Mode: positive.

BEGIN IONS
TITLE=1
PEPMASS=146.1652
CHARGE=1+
55.9349 6
58.0656 5 C3H8N+ (C4H12N2 lost)
70.9581 3
72.0811 100 C4H10N+ (*CCCCN)
72.9373 2
73.0845 3
75.0919 7 C3H11N2+ (C4H9N lost)
84.0809 8
88.9685 7
112.1121 29
118.9672 5
123.9647 3
124.0147 3
128.0189 4
128.9507 36
128.9712 2
129.1386 17 C7H17N2+ (NH3 lost)
146.1651 13 C7H20N3+ precursor
END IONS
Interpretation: spermidine, NCCCCNCCCN; C7H19N3, [M+H]+. No standard was run. Class: Organonitrogen compounds. It comes off at 0.2 min.
Candidates for C7H19N3 [M+H]+, with the chance of each: 0.91 spermidine, NCCCCNCCCN | 0.09 not listed

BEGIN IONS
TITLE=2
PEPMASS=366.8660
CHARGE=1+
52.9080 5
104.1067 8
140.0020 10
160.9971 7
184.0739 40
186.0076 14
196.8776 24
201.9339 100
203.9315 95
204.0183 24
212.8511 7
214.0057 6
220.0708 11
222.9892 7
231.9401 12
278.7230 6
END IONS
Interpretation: No annotation. It comes off at 0.2 min.

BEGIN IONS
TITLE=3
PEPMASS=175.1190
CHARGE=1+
60.0561 73
70.0654 100 C4H8N+
72.0811 6 C4H10N+
112.0870 9 C5H10N3+ (CH5NO2 lost)
114.1027 2 C5H12N3+ (CH3NO2 lost)
116.0706 67 C5H10NO2+ (*CCCC(N)C(=O)O)
130.0975 24 C5H12N3O+ (CH3NO lost)
134.0190 4
157.1084 4 C6H13N4O+ (H2O lost)
158.0925 22 C6H12N3O2+ (NH3 lost)
175.1190 77 C6H15N4O2+ precursor
END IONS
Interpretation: Neutral formula C6H14N4O2 ([M+H]+); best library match Arginine, SMILES N=C(N)NCCCC(N)C(=O)O. Compound class: Carboxylic acids and derivatives. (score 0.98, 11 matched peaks). It comes off at 0.2 min.

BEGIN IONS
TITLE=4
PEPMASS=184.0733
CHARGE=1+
60.0812 12 C3H10N+ protonated trimethylamine
71.0732 2
86.0965 58 C5H12N+ (H3PO4 lost)
87.0998 1
98.9842 2 H4O4P+ (C5H11N lost)
104.1069 1 C5H14NO+ choline
124.9998 39 C2H6O4P+ (C3H9N lost)
184.0734 100 C5H15NO4P+ precursor
END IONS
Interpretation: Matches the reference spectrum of Phosphocholine. Formula C5H15NO4P, ion [M]+, structure C[N+](C)(C)CCOP(=O)(O)O. Class: Organic nitrogen compounds > Organonitrogen compounds. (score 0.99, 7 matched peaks) Co-elutes with scan 2, which gives this ion as a fragment: possibly formed in the source. It comes off at 0.3 min.

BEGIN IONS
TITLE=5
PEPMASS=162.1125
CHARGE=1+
60.0812 19 C3H10N+
84.0445 2 C4H6NO+ (C3H10O2 lost)
85.0285 6 C4H5O2+ (C3H11NO lost)
98.0599 1
102.0914 7 C5H12NO+ (C2H4O2 lost)
103.0390 28 C4H7O3+ (C3H9N lost)
104.0423 1
116.0705 2 C5H10NO2+ (C2H6O lost)
130.0501 1
162.1125 100 C7H16NO3+ precursor
END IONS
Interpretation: Composition C7H16NO3+; not identified further. It comes off at 0.3 min.

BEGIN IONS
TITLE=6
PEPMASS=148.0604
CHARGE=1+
56.0500 2 C3H6N+ (C2H4O4 lost)
60.0812 2
84.0445 100 C4H6NO+ (CH2O2 + H2O lost)
84.0809 3
85.0478 4
89.9399 2
102.0550 25 C4H8NO2+ (CH2O2 lost)
107.9505 2
130.0499 34 C5H8NO3+ (H2O lost)
130.9664 3
131.0534 3
148.0605 4 C5H10NO4+ precursor
END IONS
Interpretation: Putatively glutamic acid (C5H9NO4, [M+H]+): NC(CCC(=O)O)C(=O)O. Compound class: Organic acids and derivatives / Carboxylic acids and derivatives. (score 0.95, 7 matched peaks). It comes off at 0.3 min.

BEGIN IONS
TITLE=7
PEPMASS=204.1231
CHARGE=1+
60.0812 17 C3H10N+
85.0285 100 C4H5O2+
144.1020 3
145.0496 15 C6H9O4+ (C3H9N lost)
204.1232 37 C9H18NO4+ precursor
END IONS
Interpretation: Composition C9H18NO4+; not identified further. Class: Carboxylic acids and derivatives. It comes off at 0.3 min.

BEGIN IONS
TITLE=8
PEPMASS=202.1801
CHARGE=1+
57.0704 1
62.0605 18 C2H8NO+
85.0649 3 C5H9O+
102.0914 53 C5H12NO+
103.0945 1
123.1169 3 C9H15+ (C2H9NO2 lost)
146.1177 2 C7H16NO2+ (C4H8 lost)
202.1802 100 C11H24NO2+ precursor
END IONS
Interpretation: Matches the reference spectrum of 4-Hydroxy-1-(2-hydroxyethyl)-2,2,6,6-tetramethylpiperidine. Formula C11H23NO2, ion [M+H]+, structure CC1(C)CC(O)CC(C)(C)N1CCO. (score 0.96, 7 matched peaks). It comes off at 0.3 min.

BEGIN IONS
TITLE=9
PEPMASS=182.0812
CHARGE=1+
72.9375 11
83.0858 3
90.9473 3
91.0544 7 C7H7+ (C2H5NO3 lost)
102.9482 4
113.9639 9
119.0492 23 C8H7O+ (CH5NO2 lost)
123.0440 42 C7H7O2+ (C2H5NO lost)
131.9743 3
136.0757 100 C8H10NO+ (CH2O2 lost)
141.9586 2
147.0441 15 C9H7O2+ (H2O + NH3 lost)
155.9745 13
159.9698 3
165.0547 44 C9H9O3+ (NH3 lost)
176.9725 14
177.9573 4
182.0812 4 C9H12NO3+ precursor
END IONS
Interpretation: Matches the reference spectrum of Tyrosine. Formula C9H11NO3, ion [M+H]+, structure NC(Cc1ccc(O)cc1)C(=O)O. Belongs to Carboxylic acids and derivatives. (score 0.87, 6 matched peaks). It comes off at 0.4 min.

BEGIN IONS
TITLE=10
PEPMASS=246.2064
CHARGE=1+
62.0605 15 C2H8NO+
73.0287 15 C3H5O2+
85.0648 2
102.0914 65 C5H12NO+
103.0754 2
106.0862 7 C4H12NO2+
123.1168 4 C9H15+
129.0910 2
146.1175 7 C7H16NO2+
208.8829 5
226.8947 2
246.2064 100 C13H28NO3+ precursor
END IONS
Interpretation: Composition C13H28NO3+; not identified further. It comes off at 0.4 min.

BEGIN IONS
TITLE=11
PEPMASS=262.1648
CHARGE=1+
60.0812 9 C3H10N+
85.0286 100 C4H5O2+
144.1018 3
145.0497 32 C6H9O4+
165.1812 2
185.0808 4
238.9362 2
246.9124 4
262.1646 96 C12H24NO5+ precursor
END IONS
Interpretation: Lipid: CAR 5:0;O (C12H23NO5, [M+H]+). The places of the oxygens and of any double bond are not determined. It comes off at 0.4 min.

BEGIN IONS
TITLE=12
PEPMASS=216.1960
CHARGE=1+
76.0760 30 C3H10NO+
84.0810 1
85.0649 4 C5H9O+
116.1071 54 C6H14NO+
117.1102 1
123.1168 3 C9H15+ (C3H11NO2 lost)
157.0259 3
160.1333 1
216.1960 100 C12H26NO2+ precursor
END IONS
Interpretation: Composition C12H26NO2+; not identified further. It comes off at 0.5 min.

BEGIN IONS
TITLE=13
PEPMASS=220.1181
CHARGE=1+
59.0496 2 C3H7O+
69.0703 3 C5H9+
72.0447 10 C3H6NO+
84.9597 9
85.0650 7 C5H9O+
90.0550 100 C3H8NO2+
95.0491 4 C6H7O+
98.0238 8 C4H4NO2+
103.0752 9 C5H11O2+ (*C(O)C(C)(C)CO)
116.0344 15 C4H6NO3+ (*C(=O)NCCC(=O)O)
124.0759 12 C7H10NO+ (C2H8O4 lost)
142.0861 5 C7H12NO2+ (C2H6O3 lost)
166.0863 3 C9H12NO2+ (3 H2O lost)
184.0971 22 C9H14NO3+ (2 H2O lost)
202.1074 30 C9H16NO4+ (H2O lost)
220.1184 28 C9H18NO5+ precursor
END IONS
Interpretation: C9H17NO5, seen as [M+H]+. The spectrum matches pantothenic acid, CC(C)(CO)C(O)C(=O)NCCC(=O)O (MSI level 2). Class: Organooxygen compounds. It comes off at 0.6 min.

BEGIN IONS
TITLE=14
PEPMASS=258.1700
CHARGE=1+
58.0657 83 C3H8N+
59.0689 2
67.0549 2
81.0701 8 C6H9+
84.0811 4 C5H10N+
123.1170 31 C9H15+
140.1436 3 C9H18N+
197.8904 3
234.9509 2
253.8807 2
258.1701 100 C13H24NO4+ precursor
END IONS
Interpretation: C13H24NO4+; most likely C13H23NO4 as [M+H]+. No structure assigned. It comes off at 0.8 min.
Candidates for C13H23NO4 [M+H]+, with the chance of each: 0.39 4-oxo-4-(2,2,6,6-tetramethylpiperidin-4-yl)oxybutanoic acid, CC1(C)CC(OC(=O)CCC(=O)O)CC(C)(C)N1 | 0.07 COC(=O)CC(=O)OC1CC(C)(C)NC(C)(C)C1 | 0.54 not listed

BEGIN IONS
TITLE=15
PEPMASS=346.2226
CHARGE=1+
62.0605 3
81.0699 9 C6H9+
102.0914 100 C5H12NO+
123.1169 18 C9H15+
128.1068 3
145.0493 6 C6H9O4+
346.2224 40 C17H32NO6+ precursor
END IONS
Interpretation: Composition C17H32NO6+; not identified further. It comes off at 1.0 min.

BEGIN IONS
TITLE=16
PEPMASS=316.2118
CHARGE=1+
62.0605 6 C2H8NO+
81.0701 7 C6H9+
84.0810 3
102.0914 100 C5H12NO+
103.0949 3
115.0390 5 C5H7O3+
123.1169 20 C9H15+
128.1070 4
316.2117 34 C16H30NO5+ precursor
END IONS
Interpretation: C16H30NO5+; most likely C16H29NO5 as [M+H]+. No structure assigned. Class: Fatty Acyls. It comes off at 2.0 min.
Candidates for C16H29NO5 [M+H]+, with the chance of each: 0.11 COC(=O)CCC(=O)OCCN1C(C)(C)CC(O)CC1(C)C | 0.03 CC1(C)CC(OC(=O)CCCC(=O)O)CC(C)(C)N1CCO (in silico) | 0.03 COC(=O)CCC(=O)OC1CC(C)(C)N(CCO)C(C)(C)C1 (in silico) | 0.83 not listed

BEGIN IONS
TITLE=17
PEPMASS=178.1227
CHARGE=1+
58.0656 11 C3H8N+
88.0215 9
91.0543 10 C7H7+ (C4H9NO lost)
119.0494 51 C8H7O+ (C3H9N lost)
129.0509 5
155.9743 8
171.1367 4
172.9528 6
178.1226 100 C11H16NO+ precursor
END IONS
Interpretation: Composition C11H16NO+; not identified further. It comes off at 2.1 min.
Candidates for C11H16NO [M]+, with the chance of each: 0.28 (3-formylphenyl)methyl-trimethylazanium, C[N+](C)(C)Cc1cccc(C=O)c1 | 0.27 (2-formylphenyl)methyl-trimethylazanium, C[N+](C)(C)Cc1ccccc1C=O | 0.16 trimethyl(phenacyl)azanium, C[N+](C)(C)CC(=O)c1ccccc1 | 0.04 (4-formylphenyl)methyl-trimethylazanium, C[N+](C)(C)Cc1ccc(C=O)cc1 | 0.25 not listed

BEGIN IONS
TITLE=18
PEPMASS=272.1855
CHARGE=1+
58.0656 100 C3H8N+
81.0701 9 C6H9+
84.0809 7 C5H10N+
115.0390 6 C5H7O3+
123.1168 26 C9H15+
140.1433 9 C9H18N+
272.1855 78 C14H26NO4+ precursor
END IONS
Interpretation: Composition C14H26NO4+; not identified further. Class: Fatty Acyls. It comes off at 2.2 min.

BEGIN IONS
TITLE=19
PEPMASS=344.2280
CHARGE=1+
89.0598 100 C4H9O2+ (*CCOCCO)
116.0144 2
126.8579 3
133.0859 58 C6H13O3+ (*CCOCCOCCO)
146.1907 2
177.1123 9 C8H17O4+ (*CCOCCOCCOCCO)
232.9294 4
239.1490 3
327.2005 17 C14H31O8+ (NH3 lost)
END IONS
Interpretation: heptaethylene glycol, OCCOCCOCCOCCOCCOCCOCCO; C14H30O8, [M+NH4]+. No standard was run. Class: Organooxygen compounds. It comes off at 2.2 min.
Candidates for C14H30O8 [M+NH4]+, with the chance of each: 0.95 heptaethylene glycol, OCCOCCOCCOCCOCCOCCOCCO | 0.05 not listed

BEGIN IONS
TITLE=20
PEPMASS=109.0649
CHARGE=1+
53.0391 4 C4H5+ (C3H4O lost)
65.0389 2
67.0547 19 C5H7+ (C2H2O lost)
69.0339 12 C4H5O+ (C3H4 lost)
72.9372 2
79.0544 66 C6H7+ (CH2O lost)
81.0700 100 C6H9+ (CO lost)
86.9928 3
87.0042 17
90.9481 3
100.0247 3
105.0035 3
109.0649 61 C7H9O+ precursor
END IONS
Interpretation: Composition C7H9O+; not identified further. It comes off at 2.3 min.

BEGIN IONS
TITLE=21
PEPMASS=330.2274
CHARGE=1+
76.0760 8 C3H10NO+
81.0701 8 C6H9+
84.0809 5 C5H10N+
115.0394 5 C5H7O3+
116.1070 100 C6H14NO+
123.1169 25 C9H15+
142.1228 5 C8H16NO+
330.2277 34 C17H32NO5+ precursor
END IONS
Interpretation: C17H32NO5+; most likely C17H31NO5 as [M+H]+. No structure assigned. Class: Fatty Acyls. It comes off at 2.6 min.
Candidates for C17H31NO5 [M+H]+, with the chance of each: 0.09 COCCN1C(C)(C)CC(OC(=O)CCCC(=O)O)CC1(C)C (in silico) | 0.06 COCCN1C(C)(C)CC(OC(=O)CCC(=O)OC)CC1(C)C (in silico) | 0.85 not listed

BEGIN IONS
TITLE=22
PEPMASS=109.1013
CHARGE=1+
53.9066 3
55.0548 4
67.0546 100 C5H7+ (C3H6 lost)
68.9826 5
72.9376 3
75.8794 3
77.9990 6
79.0545 13 C6H7+ (C2H6 lost)
81.0699 36 C6H9+ (C2H4 lost)
86.9933 5
87.0042 22
100.0243 5
105.0033 12
105.1312 3
109.1012 91 C8H13+ precursor
END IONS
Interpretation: Composition C8H13+; not identified further. It comes off at 2.6 min.

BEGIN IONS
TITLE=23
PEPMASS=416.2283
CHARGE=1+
58.0655 2
81.0701 8 C6H9+
84.0808 17 C5H10N+
89.0598 27 C4H9O2+
102.0914 8 C5H12NO+
115.0388 11 C5H7O3+
123.1167 43 C9H15+
133.0858 13 C6H13O3+
145.0498 22 C6H9O4+
159.0654 20 C7H11O4+
176.0914 2
202.1074 100 C9H16NO4+
203.1107 4
216.1234 71 C10H18NO4+
228.1232 2
242.1388 3
251.0800 2
416.2274 57 C20H34NO8+ precursor
END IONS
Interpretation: C20H34NO8+; most likely C20H33NO8 as [M+H]+. No structure assigned. It comes off at 2.6 min.

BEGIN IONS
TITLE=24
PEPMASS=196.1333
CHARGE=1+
60.0449 6 C2H6NO+
109.0648 33 C7H9O+ (C4H9NO lost)
109.1014 10 C8H13+ (C3H5NO2 lost)
113.9639 11
131.9741 3
136.1121 9 C9H14N+ (C2H4O2 lost)
137.0961 54 C9H13O+ (C2H5NO lost)
154.1227 100 C9H16NO+ (C2H2O lost)
155.1263 6
196.1349 7 C11H18NO2+ precursor
END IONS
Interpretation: Composition C11H18NO2+; not identified further. It comes off at 2.8 min.

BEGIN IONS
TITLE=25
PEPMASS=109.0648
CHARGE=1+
55.0548 1
65.0389 5 C5H5+ (C2H4O lost)
67.0546 47 C5H7+ (C2H2O lost)
67.9354 1
68.9824 1
69.0702 2
72.9375 1
77.9990 2
79.0545 12 C6H7+ (CH2O lost)
81.0701 33 C6H9+ (CO lost)
86.0064 1
86.9928 3
87.0041 9
91.0541 13 C7H7+ (H2O lost)
94.0415 13 C6H6O+•
100.0244 2
105.0036 5
107.0488 9
109.0649 100 C7H9O+ precursor
END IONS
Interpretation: Composition C7H9O+; not identified further. It comes off at 2.8 min.

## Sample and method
Acquired on: Q Exactive
Study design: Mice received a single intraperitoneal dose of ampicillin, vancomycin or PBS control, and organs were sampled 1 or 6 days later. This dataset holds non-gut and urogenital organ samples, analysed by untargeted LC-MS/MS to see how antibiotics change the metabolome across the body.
Run type: blank
Title: ABX 3D Mouse Plates 22-28
MassIVE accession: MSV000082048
